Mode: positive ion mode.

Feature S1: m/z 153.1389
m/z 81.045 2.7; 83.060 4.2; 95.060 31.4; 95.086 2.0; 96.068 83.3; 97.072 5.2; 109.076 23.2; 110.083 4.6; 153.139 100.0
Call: The ion is C9H17N2+. Class: Azoles. (p = 1.00). It comes off at 3.0 min.
Peak formulas, by exact mass: 153.139 precursor; 109.076 C6H9N2+ (loss of C3H8); 95.060 C5H7N2+ (loss of C4H10); 83.060 C4H7N2+ (loss of C5H10)

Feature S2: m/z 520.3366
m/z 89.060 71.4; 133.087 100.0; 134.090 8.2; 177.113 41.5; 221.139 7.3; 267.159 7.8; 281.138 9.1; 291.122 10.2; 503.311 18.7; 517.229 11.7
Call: [M+NH4]+ of C22H46O12. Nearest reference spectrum undecaethylene glycol, OCCOCCOCCOCCOCCOCCOCCOCCOCCOCCOCCO; the fit is partial, so an isomer is as likely. Belongs to Organic oxygen compounds > Organooxygen compounds. It comes off at 3.2 min.
Peak formulas, by exact mass: 503.311 C22H47O12+ (loss of NH3); 221.139 C10H21O5+; 177.113 C8H17O4+; 133.087 C6H13O3+; 89.060 C4H9O2+

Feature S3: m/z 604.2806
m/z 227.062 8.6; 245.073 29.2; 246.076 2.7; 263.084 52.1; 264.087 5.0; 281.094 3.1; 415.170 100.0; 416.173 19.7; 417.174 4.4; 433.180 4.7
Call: Not annotated. It comes off at 3.5 min.

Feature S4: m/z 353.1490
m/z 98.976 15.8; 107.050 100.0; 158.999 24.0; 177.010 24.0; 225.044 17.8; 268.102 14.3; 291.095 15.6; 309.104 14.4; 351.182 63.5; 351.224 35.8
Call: Not annotated. It comes off at 3.6 min.

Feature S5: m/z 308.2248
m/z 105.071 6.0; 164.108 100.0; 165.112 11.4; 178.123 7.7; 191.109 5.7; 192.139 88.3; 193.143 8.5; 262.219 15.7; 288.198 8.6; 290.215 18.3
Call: C18H30NO3+; most likely C18H29NO3 as [M+H]+. No structure assigned. (p = 0.96). It comes off at 6.3 min.
Structure candidates for C18H29NO3 [M+H]+, most likely first: CCCCCc1ccc(C(=O)CCCCCCCC(=O)O)[nH]1 (in silico) 15%; not listed 85%
Peak formulas, by exact mass: 290.215 C18H28NO2+ (loss of H2O); 262.219 C17H28NO+ (loss of CH2O2); 192.139 C12H18NO+ (loss of C6H12O2); 191.109 C12H15O2+ (loss of C6H15NO); 178.123 C11H16NO+ (loss of C7H14O2); 164.108 C10H14NO+ (loss of C8H16O2); 105.071 C8H9+

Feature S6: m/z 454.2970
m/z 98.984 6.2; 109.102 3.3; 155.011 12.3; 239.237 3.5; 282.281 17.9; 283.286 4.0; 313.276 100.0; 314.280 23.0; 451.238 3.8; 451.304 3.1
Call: [M+H]+ of C21H44NO7P. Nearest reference: LPE 16:0; the fit is partial. It comes off at 6.4 min.
Peak formulas, by exact mass: 313.276 C19H37O3+ (loss of C2H8NO4P); 282.281 C18H36NO+ (loss of C3H9O6P); 239.237 C16H31O+; 109.102 C8H13+; 98.984 H4O4P+

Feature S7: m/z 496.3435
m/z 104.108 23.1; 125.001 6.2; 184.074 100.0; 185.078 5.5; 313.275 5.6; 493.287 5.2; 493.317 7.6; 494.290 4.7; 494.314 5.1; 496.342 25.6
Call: Tentative: LPC 16:0 (C24H51NO7P, [M]+). Belongs to lysophosphatidylcholine. It comes off at 6.5 min.
Peak formulas, by exact mass: 496.342 precursor; 313.275 C19H37O3+ (loss of C5H14NO4P); 125.001 C2H6O4P+; 104.108 C5H14NO+

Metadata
Species: Homo sapiens
Mass spectrometer: impact
Study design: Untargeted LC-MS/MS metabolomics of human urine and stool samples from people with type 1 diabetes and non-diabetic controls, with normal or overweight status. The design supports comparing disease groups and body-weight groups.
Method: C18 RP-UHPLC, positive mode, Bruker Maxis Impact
Material: Urine
Data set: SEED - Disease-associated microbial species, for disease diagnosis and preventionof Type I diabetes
